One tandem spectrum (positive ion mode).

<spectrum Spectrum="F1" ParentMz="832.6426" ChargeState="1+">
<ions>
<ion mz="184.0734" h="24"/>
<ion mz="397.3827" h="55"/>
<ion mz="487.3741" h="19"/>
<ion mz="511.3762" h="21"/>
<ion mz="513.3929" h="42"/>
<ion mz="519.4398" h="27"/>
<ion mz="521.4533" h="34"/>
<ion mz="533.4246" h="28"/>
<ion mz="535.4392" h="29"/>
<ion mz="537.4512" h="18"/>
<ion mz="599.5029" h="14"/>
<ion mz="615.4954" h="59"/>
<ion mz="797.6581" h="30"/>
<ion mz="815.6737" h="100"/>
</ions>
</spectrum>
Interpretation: Formula only (level 4): ion C53H86NO6+; adduct uncertain. Retention 531 s.
Peak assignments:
m/z 615.4954 C39H67O5+
m/z 599.5029 C39H67O4+
m/z 537.4512 C33H61O5+
m/z 533.4246 C36H55NO2+•
m/z 519.4398 C33H59O4+
m/z 513.3929 C33H53O4+
m/z 511.3762 C33H51O4+
m/z 397.3827 C29H49+
m/z 184.0734 C9H12O4+•

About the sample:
Sample origin: Homo sapiens
Clinical group: bipolar disorder (type I)
Material: fasted plasma
Method: positive mode QTOF
Project: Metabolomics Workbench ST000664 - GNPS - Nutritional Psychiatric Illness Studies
